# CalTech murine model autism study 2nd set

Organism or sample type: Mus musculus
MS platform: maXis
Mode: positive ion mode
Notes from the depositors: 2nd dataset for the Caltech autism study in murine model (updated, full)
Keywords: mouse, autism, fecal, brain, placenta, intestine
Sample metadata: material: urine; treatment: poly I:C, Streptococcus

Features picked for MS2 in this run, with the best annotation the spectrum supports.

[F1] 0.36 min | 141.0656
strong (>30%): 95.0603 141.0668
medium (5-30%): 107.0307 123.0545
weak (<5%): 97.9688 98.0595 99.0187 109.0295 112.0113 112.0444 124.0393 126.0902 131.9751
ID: Likely formula C6H8N2O2 ([M+H]+, ion C6H9N2O2+). (p = 0.95).
Assigned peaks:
- 95.0603 = C5H7N2+ loss of CH2O2
- 98.0595 = C5H8NO+ loss of HNCO
- 99.0187 = C3H3N2O2+ loss of C3H6
- 123.0545 = C6H7N2O+ loss of H2O
- 124.0393 = C6H6NO2+ loss of NH3
- 141.0668 = C6H9N2O2+ precursor
Possible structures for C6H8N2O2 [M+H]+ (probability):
- Methylimidazoleacetic acid, Cn1cnc(CC(=O)O)c1 (0.21)
- 5-amino-4-methylidene-2,3-dihydropyrrole-2-carboxylic acid, C=C1CC(C(=O)O)N=C1N (0.05)
- something else (0.74)

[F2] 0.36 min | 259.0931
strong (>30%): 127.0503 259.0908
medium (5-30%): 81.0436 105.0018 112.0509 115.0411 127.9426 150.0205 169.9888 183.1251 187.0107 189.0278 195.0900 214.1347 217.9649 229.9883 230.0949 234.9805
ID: Ion formula C10H15N2O6+; adduct and structure open. (p = 0.95).
Assigned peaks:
- 81.0436 = C4H5N2+ loss of C6H10O6
- 127.0503 = C5H7N2O2+ loss of C5H8O4
- 189.0278 = C6H7NO6+•
- 259.0908 = C10H15N2O6+ precursor

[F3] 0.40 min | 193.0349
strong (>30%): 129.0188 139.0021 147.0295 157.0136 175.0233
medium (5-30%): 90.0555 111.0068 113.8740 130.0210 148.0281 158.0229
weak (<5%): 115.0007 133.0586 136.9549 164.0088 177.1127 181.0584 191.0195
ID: Citric acid, C6H8O7, [M+H]+, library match (level 2). SMILES O=C(O)CC(O)(CC(=O)O)C(=O)O.
Assigned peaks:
- 111.0068 = C5H3O3+ loss of CH6O4
- 129.0188 = C5H5O4+ loss of CH2O2 + H2O
- 147.0295 = C5H7O5+ loss of CH2O2
- 157.0136 = C6H5O5+ loss of 2 H2O
- 175.0233 = C6H7O6+ loss of H2O

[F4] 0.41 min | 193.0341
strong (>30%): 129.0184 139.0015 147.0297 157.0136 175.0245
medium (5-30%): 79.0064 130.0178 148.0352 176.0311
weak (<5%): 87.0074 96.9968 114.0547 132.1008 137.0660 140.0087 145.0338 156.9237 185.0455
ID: Putatively Citric acid (C6H8O7, [M+H]+): O=C(O)CC(O)(CC(=O)O)C(=O)O.
Assigned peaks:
- 129.0184 = C5H5O4+ loss of CH2O2 + H2O
- 147.0297 = C5H7O5+ loss of CH2O2
- 157.0136 = C6H5O5+ loss of 2 H2O
- 175.0245 = C6H7O6+ loss of H2O

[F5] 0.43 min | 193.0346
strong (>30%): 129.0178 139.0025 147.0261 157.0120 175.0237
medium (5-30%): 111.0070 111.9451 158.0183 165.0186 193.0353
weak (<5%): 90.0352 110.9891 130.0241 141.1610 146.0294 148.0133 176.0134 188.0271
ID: Level 2: Citric acid | C6H8O7 | [M+H]+ | O=C(O)CC(O)(CC(=O)O)C(=O)O.
Assigned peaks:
- 111.0070 = C5H3O3+ loss of CH6O4
- 129.0178 = C5H5O4+ loss of CH2O2 + H2O
- 175.0237 = C6H7O6+ loss of H2O
- 193.0353 = C6H9O7+ precursor

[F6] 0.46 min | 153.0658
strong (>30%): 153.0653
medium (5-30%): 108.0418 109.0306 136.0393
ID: Likely formula C7H8N2O2 ([M+H]+, ion C7H9N2O2+). (p = 0.96).
Assigned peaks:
- 136.0393 = C7H6NO2+ loss of NH3
- 153.0653 = C7H9N2O2+ precursor
Possible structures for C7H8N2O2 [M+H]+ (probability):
- N1-Methyl-4-pyridone-3-carboxamide, Cn1ccc(=O)c(C(N)=O)c1 (0.32)
- 4-formyl-1,2-dihydropyridine-5-carboxamide, NC(=O)C1=CNCC=C1C=O (0.03)
- something else (0.65)

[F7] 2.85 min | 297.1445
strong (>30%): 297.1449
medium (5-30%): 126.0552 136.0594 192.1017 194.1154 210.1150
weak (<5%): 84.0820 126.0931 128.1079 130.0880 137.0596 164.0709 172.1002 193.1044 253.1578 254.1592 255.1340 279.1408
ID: Likely formula C14H20N2O5 ([M+H]+, ion C14H21N2O5+). (p = 0.93).
Assigned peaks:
- 84.0820 = C5H10N+
- 126.0552 = C6H8NO2+ loss of C8H13NO3
- 128.1079 = C7H14NO+ loss of C7H7NO4
- 137.0596 = C8H9O2+ loss of C6H12N2O3
- 164.0709 = C9H10NO2+ loss of C5H11NO3
- 172.1002 = C11H12N2+•
- 192.1017 = C11H14NO2+ loss of C3H7NO3
- 255.1340 = C12H19N2O4+ loss of C2H2O
- 297.1449 = C14H21N2O5+ precursor
Possible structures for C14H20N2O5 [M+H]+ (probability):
- CC(=O)NC(CCCCn1cc(O)c(=O)cc1C)C(=O)O (in silico) (0.13)
- CC(=O)NC(CCCCn1ccc(=O)c(O)c1C)C(=O)O (in silico) (0.04)
- CC(=O)NC(CCCCn1c(C)cc(O)cc1=O)C(=O)O (in silico) (0.03)
- something else (0.80)

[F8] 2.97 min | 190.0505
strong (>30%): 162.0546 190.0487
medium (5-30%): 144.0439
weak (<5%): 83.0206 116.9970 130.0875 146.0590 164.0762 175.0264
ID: Likely formula C10H7NO3 ([M+H]+, ion C10H8NO3+). Class: Quinolines and derivatives. (p = 0.96).
Assigned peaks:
- 144.0439 = C9H6NO+ loss of CH2O2
- 162.0546 = C9H8NO2+ loss of CO
- 190.0487 = C10H8NO3+ precursor

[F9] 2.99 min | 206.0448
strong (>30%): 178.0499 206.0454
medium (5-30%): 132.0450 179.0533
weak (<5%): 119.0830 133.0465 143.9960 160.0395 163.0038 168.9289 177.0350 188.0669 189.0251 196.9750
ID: xanthurenic acid, C10H7NO4, [M+H]+, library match (level 2). SMILES O=C(O)c1cc(=O)c2cccc(O)c2[nH]1.
Assigned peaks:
- 132.0450 = C8H6NO+ loss of C2H2O3
- 160.0395 = C9H6NO2+ loss of CH2O2
- 178.0499 = C9H8NO3+ loss of CO
- 206.0454 = C10H8NO4+ precursor

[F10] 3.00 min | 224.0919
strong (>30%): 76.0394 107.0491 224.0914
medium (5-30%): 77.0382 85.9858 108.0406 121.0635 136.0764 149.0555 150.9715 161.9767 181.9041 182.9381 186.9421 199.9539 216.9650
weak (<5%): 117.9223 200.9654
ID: Likely formula C11H13NO4 ([M+H]+, ion C11H14NO4+). (p = 0.98).
Assigned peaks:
- 76.0394 = C2H6NO2+ loss of C9H8O2
- 77.0382 = C6H5+ loss of C5H9NO4
- 107.0491 = C7H7O+ loss of C4H7NO3
- 136.0764 = C8H10NO+ loss of C3H4O3
- 224.0914 = C11H14NO4+ precursor
Possible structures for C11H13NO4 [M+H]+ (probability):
- 2-[3-(4-hydroxyphenyl)propanoylamino]acetic acid, O=C(O)CNC(=O)CCc1ccc(O)cc1 (0.46)
- something else (0.54)

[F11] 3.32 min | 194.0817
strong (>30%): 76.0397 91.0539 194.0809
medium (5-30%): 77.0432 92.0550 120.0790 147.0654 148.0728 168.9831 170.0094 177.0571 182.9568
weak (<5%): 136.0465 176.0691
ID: Neutral formula C10H11NO3 ([M+H]+); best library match Phenylacetylglycine, SMILES O=C(O)CNC(=O)Cc1ccccc1.
Assigned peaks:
- 76.0397 = C2H6NO2+ loss of C8H6O
- 91.0539 = C7H7+ benzyl/tropylium
- 194.0809 = C10H12NO3+ precursor

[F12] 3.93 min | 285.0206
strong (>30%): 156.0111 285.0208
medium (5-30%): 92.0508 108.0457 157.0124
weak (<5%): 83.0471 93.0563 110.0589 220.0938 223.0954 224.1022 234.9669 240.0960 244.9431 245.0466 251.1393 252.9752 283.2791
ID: Sulfachloropyridazine, Nc1ccc(S(=O)(=O)Nc2ccc(Cl)nn2)cc1 or a close isomer (C10H9ClN4O2S, [M+H]+). (p = 0.91).
Assigned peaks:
- 92.0508 = C6H6N+ loss of C4H4ClN3O2S
- 108.0457 = C6H6NO+ loss of C4H4ClN3OS
- 156.0111 = C6H6NO2S+ loss of C4H4ClN3
- 285.0208 = C10H10ClN4O2S+ precursor
Possible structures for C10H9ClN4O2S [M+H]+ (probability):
- Sulfachloropyridazine, Nc1ccc(S(=O)(=O)Nc2ccc(Cl)nn2)cc1 (0.44)
- Sulfaclozine, Nc1ccc(S(=O)(=O)Nc2cncc(Cl)n2)cc1 (0.04)
- something else (0.52)

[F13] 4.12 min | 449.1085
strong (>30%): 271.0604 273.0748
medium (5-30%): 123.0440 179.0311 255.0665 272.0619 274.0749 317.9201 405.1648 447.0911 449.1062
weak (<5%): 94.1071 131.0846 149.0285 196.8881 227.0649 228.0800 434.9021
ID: Ion formula C21H21O11+; adduct and structure open. (p = 0.97).
Assigned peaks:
- 123.0440 = C7H7O2+
- 255.0665 = C15H11O4+ loss of C6H10O7
- 271.0604 = C15H11O5+ loss of C6H10O6
- 273.0748 = C15H13O5+ loss of C6H8O6
- 449.1062 = C21H21O11+ precursor

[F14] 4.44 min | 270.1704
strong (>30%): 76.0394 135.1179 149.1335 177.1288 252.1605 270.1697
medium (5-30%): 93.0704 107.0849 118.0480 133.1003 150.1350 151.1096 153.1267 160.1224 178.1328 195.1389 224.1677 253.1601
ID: Likely formula C14H23NO4 ([M+H]+, ion C14H24NO4+). (p = 0.85).
Assigned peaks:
- 76.0394 = C2H6NO2+ loss of C12H18O2
- 93.0704 = C7H9+ loss of C7H15NO4
- 107.0849 = C8H11+ loss of C6H13NO4
- 133.1003 = C10H13+ loss of C4H11NO4
- 135.1179 = C10H15+ loss of C4H9NO4
- 149.1335 = C11H17+ loss of C3H7NO4
- 153.1267 = C10H17O+ loss of C4H7NO3
- 177.1288 = C12H17O+ loss of C2H7NO3
- 195.1389 = C12H19O2+ loss of C2H5NO2
- 252.1605 = C14H22NO3+ loss of H2O
- 270.1697 = C14H24NO4+ precursor

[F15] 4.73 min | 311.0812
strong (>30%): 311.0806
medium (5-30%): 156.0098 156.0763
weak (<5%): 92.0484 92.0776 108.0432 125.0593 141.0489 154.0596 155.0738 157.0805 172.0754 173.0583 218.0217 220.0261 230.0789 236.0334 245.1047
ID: [M+H]+, C12H14N4O4S, COc1cc(NS(=O)(=O)c2ccc(N)cc2)nc(OC)n1, Sulfadimethoxine [level 2].
Assigned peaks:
- 92.0484 = C6H6N+ (piece *c1ccc(N)cc1)
- 108.0432 = C4H4N4+•
- 156.0098 = C4H4N4OS+•
- 156.0763 = C6H10N3O2+ (piece *Nc1cc(OC)nc(OC)n1)
- 173.0583 = C9H7N3O+•
- 245.1047 = C12H13N4O2+ loss of H2O2S
- 311.0806 = C12H15N4O4S+ precursor

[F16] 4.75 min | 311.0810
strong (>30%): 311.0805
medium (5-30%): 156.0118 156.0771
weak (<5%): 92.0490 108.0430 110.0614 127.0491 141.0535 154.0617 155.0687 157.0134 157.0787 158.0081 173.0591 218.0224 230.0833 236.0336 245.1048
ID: Sulfadimethoxine, COc1cc(NS(=O)(=O)c2ccc(N)cc2)nc(OC)n1 or a close isomer (C12H14N4O4S, [M+H]+). (p = 1.00).
Assigned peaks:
- 92.0490 = C6H6N+
- 154.0617 = C6H8N3O2+ loss of C6H7NO2S
- 156.0118 = C6H6NO2S+ loss of C6H9N3O2
- 156.0771 = C6H10N3O2+ loss of C6H5NO2S
- 218.0224 = C6H8N3O4S+ loss of C6H7N
- 245.1048 = C12H13N4O2+ loss of H2O2S
- 311.0805 = C12H15N4O4S+ precursor
Possible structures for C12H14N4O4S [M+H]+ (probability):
- Sulfadimethoxine, COc1cc(NS(=O)(=O)c2ccc(N)cc2)nc(OC)n1 (0.40)
- sulphamoprine, COc1cc(OC)nc(NS(=O)(=O)c2ccc(N)cc2)n1 (0.09)
- Sulfadoxine, COc1ncnc(NS(=O)(=O)c2ccc(N)cc2)c1OC (0.05)
- something else (0.46)

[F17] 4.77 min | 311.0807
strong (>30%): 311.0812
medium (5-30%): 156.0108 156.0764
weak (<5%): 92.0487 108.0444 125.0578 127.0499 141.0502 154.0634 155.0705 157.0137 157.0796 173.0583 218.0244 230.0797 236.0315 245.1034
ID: Sulfadimethoxine, C12H14N4O4S, [M+H]+, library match (level 2). SMILES c1cc(S(=O)(=O)Nc2cc(OC)nc(OC)n2)ccc1N The spectrum does not separate it from Sulfadoxine (COc1ncnc(NS(=O)(=O)c2ccc(N)cc2)c1OC).
Assigned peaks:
- 92.0487 = C6H6N+
- 108.0444 = C6H6NO+
- 127.0499 = C5H7N2O2+ loss of C7H8N2O2S
- 155.0705 = C8H11O3+ loss of C4H4N4OS
- 156.0108 = C6H6NO2S+ loss of C6H9N3O2
- 156.0764 = C6H10N3O2+ loss of C6H5NO2S
- 218.0244 = C6H8N3O4S+ loss of C6H7N
- 245.1034 = C12H13N4O2+ loss of H2O2S
- 311.0812 = C12H15N4O4S+ precursor

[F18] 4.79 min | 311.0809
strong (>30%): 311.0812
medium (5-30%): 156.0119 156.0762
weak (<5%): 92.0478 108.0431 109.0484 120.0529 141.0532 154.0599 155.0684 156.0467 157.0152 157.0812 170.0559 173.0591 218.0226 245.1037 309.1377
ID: Sulfadimethoxine, COc1cc(NS(=O)(=O)c2ccc(N)cc2)nc(OC)n1 or a close isomer (C12H14N4O4S, [M+H]+). (p = 0.97).
Assigned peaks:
- 155.0684 = C6H9N3O2+•
- 156.0119 = C6H6NO2S+ loss of C6H9N3O2
- 156.0762 = C6H10N3O2+ loss of C6H5NO2S
- 218.0226 = C6H8N3O4S+ loss of C6H7N
- 245.1037 = C12H13N4O2+ loss of H2O2S
- 311.0812 = C12H15N4O4S+ precursor
Possible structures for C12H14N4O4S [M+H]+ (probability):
- Sulfadimethoxine, COc1cc(NS(=O)(=O)c2ccc(N)cc2)nc(OC)n1 (0.39)
- sulphamoprine, COc1cc(OC)nc(NS(=O)(=O)c2ccc(N)cc2)n1 (0.09)
- Sulfadoxine, COc1ncnc(NS(=O)(=O)c2ccc(N)cc2)c1OC (0.05)
- something else (0.47)

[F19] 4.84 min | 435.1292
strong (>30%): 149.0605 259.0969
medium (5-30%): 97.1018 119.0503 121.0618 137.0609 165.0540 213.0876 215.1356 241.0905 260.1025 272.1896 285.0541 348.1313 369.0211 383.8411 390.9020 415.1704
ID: Likely formula C21H22O10 ([M+H]+, ion C21H23O10+). (p = 0.93).
Assigned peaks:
- 97.1018 = C7H13+
- 119.0503 = C8H7O+
- 137.0609 = C8H9O2+
- 149.0605 = C9H9O2+
- 165.0540 = C9H9O3+
- 259.0969 = C15H15O4+ loss of C6H8O6
Possible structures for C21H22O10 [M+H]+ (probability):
- CC(C(=O)c1ccc(OC2OC(C(=O)O)C(O)C(O)C2O)cc1O)c1ccc(O)cc1 (0.21)
- O=C(CCc1ccccc1O)c1cc(OC2OC(C(=O)O)C(O)C(O)C2O)ccc1O (0.06)
- O=C(CCc1ccccc1O)c1cc(O)ccc1OC1OC(C(=O)O)C(O)C(O)C1O (0.04)
- something else (0.69)

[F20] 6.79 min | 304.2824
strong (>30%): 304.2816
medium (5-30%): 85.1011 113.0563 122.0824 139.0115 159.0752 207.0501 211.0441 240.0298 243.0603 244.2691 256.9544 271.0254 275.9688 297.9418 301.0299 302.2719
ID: Unknown.

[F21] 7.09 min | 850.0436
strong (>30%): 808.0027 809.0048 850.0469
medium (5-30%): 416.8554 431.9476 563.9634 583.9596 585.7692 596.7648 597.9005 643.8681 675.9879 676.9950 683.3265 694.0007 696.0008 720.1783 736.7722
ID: Unknown.

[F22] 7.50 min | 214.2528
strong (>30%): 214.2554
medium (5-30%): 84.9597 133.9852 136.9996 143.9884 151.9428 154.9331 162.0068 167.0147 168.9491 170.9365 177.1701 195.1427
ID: No confident match or formula.

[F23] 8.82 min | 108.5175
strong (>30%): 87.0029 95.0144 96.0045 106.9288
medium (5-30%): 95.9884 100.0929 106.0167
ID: Unassigned.

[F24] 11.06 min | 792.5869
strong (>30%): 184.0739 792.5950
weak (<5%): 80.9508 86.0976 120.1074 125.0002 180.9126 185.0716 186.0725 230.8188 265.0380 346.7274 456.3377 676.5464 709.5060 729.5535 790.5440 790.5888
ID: ether phosphatidylcholine; PC O-38:6; C46H82NO7P; [M+H]+.
Assigned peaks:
- 125.0002 = C2H6O4P+
- 184.0739 = C5H15NO4P+

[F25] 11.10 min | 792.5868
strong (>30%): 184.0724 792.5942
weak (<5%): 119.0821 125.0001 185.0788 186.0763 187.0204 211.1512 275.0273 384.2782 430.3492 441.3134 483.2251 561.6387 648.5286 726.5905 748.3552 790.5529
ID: Level 3: PC O-38:6 | C46H82NO7P | [M+H]+.
Assigned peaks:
- 184.0724 = C5H15NO4P+
- 792.5942 = C46H83NO7P+ precursor

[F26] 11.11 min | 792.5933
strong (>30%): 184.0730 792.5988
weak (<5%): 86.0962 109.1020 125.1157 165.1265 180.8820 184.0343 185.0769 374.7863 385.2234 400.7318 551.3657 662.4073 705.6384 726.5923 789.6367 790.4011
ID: Lipid: PC O-38:6 (C46H82NO7P, [M+H]+).
Assigned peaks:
- 184.0730 = C5H15NO4P+
- 792.5988 = C46H83NO7P+ precursor

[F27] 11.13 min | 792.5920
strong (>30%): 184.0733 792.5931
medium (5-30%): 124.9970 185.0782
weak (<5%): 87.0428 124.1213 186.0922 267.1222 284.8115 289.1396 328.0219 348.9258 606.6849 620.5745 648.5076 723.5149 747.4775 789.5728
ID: Level 3: PC O-38:6 | C46H82NO7P | [M+H]+.
Assigned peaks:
- 184.0733 = C5H15NO4P+
- 792.5931 = C46H83NO7P+ precursor

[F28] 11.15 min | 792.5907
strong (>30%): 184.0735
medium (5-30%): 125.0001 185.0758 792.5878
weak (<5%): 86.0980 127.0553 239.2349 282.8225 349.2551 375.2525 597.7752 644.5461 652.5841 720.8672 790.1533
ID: ether phosphatidylcholine; PC O-38:6; C46H82NO7P; [M+H]+.
Assigned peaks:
- 125.0001 = C2H6O4P+
- 184.0735 = C5H15NO4P+
- 792.5878 = C46H83NO7P+ precursor

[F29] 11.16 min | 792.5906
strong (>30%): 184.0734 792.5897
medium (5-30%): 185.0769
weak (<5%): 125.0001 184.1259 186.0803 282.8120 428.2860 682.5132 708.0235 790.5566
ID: [M+H]+ of PC O-38:6, C46H82NO7P (rule-based lipid annotation).
Assigned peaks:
- 184.0734 = C5H15NO4P+
- 792.5897 = C46H83NO7P+ precursor
